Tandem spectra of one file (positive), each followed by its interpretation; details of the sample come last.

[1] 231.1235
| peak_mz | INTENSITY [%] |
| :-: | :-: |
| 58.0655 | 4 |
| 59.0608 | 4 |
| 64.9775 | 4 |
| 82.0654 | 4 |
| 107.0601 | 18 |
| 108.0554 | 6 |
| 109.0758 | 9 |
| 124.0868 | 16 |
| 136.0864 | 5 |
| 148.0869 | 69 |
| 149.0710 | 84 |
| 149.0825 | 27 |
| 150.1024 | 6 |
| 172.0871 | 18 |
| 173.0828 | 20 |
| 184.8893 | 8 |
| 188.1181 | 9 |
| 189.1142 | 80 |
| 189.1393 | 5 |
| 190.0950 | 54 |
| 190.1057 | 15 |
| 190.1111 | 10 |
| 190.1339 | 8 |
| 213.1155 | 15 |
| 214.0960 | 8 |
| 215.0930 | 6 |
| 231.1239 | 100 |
The ion is C12H15N4O+. Estimated probability 0.99. Eluted at 705 s.
Assigned peaks: 58.0655 C3H8N+ | 59.0608 C2H7N2+ | 82.0654 C5H8N+ | 107.0601 C6H7N2+ | 108.0554 C5H6N3+ | 109.0758 C6H9N2+ | 124.0868 C6H10N3+ | 136.0864 C7H10N3+ loss of C5H5NO | 148.0869 C8H10N3+ loss of C4H5NO | 149.0710 C8H9N2O+ loss of C4H6N2 | 149.0825 C7H9N4+ loss of C5H6O | 150.1024 C8H12N3+ loss of C4H3NO | 172.0871 C10H10N3+ loss of C2H5NO | 173.0828 C9H9N4+ loss of C3H6O | 188.1181 C11H14N3+ loss of HNCO | 189.1142 C10H13N4+ loss of C2H2O | 215.0930 C11H11N4O+ loss of CH4 | 231.1239 precursor

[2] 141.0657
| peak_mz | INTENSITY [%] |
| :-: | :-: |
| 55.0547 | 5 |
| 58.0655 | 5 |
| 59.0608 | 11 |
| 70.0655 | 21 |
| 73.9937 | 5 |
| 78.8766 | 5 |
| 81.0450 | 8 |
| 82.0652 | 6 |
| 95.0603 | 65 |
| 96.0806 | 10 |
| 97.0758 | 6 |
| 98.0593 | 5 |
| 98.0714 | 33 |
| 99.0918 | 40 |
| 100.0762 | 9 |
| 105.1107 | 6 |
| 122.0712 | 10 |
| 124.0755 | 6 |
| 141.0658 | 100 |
Ion C6H9N2O2+, likely [M+H]+ of C6H8N2O2; structure open. Estimated probability 0.97. Eluted at 674 s.
Assigned peaks: 55.0547 C4H7+ loss of C2H2N2O2 | 58.0655 C3H8N+ loss of C3HNO2 | 59.0608 C2H7N2+ loss of C4H2O2 | 70.0655 C4H8N+ loss of C2HNO2 | 81.0450 C4H5N2+ loss of C2H4O2 | 82.0652 C5H8N+ loss of CHNO2 | 95.0603 C5H7N2+ loss of CH2O2 | 97.0758 C5H9N2+ loss of CO2 | 98.0593 C5H8NO+ loss of HNCO | 141.0658 precursor
Possible structures for C6H8N2O2 [M+H]+ (probability): Methylimidazoleacetic acid, Cn1cnc(CC(=O)O)c1: 0.44 | imidazole propionate, O=C(O)CCc1c[nH]cn1: 0.08 | other: 0.48

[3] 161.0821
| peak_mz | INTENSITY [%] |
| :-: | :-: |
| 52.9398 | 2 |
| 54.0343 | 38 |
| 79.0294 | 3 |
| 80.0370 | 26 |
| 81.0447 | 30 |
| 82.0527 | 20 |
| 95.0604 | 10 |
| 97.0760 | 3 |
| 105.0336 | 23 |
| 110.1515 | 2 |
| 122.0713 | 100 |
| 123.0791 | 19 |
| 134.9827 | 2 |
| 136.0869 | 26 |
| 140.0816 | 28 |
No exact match. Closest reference: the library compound, CCc1noc(C2CN=CNC2)n1 ([M+H-H2O]+ 163.0978), shifted by -2.0157 (-H2). That gives C8H9N4+. Treat the relationship as a lead only. Eluted at 696 s.
Assigned peaks: 54.0343 C3H4N+ | 79.0294 C4H3N2+ loss of C4H6N2 | 80.0370 C4H4N2+• | 81.0447 C4H5N2+ loss of C4H4N2 | 95.0604 C5H7N2+ loss of C3H2N2 | 122.0713 C6H8N3+ loss of C2HN

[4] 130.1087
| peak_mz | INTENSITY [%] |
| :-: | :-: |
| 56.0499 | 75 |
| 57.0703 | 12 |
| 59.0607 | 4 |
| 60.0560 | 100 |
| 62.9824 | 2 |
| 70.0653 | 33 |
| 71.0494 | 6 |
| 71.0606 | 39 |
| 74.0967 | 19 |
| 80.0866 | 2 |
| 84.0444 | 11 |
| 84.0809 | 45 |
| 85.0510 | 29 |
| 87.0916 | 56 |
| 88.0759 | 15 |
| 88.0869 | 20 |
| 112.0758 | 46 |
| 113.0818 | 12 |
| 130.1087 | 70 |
Ion C4H12N5+, likely [M+H]+ of C4H11N5; structure open. Class: Organonitrogen compounds. Estimated probability 0.98. Eluted at 686 s.
Assigned peaks: 71.0606 C3H7N2+ loss of CH5N3 | 88.0869 C3H10N3+ loss of CH2N2 | 130.1087 precursor

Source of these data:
Species: Homo sapiens
MS platform: Q Exactive
Clinical group: no diabetes, overweight
Method: C18 RP-UHPLC, positive mode, Q Exactive
Material: urine
Project: IIN - Seed Urine Data
MassIVE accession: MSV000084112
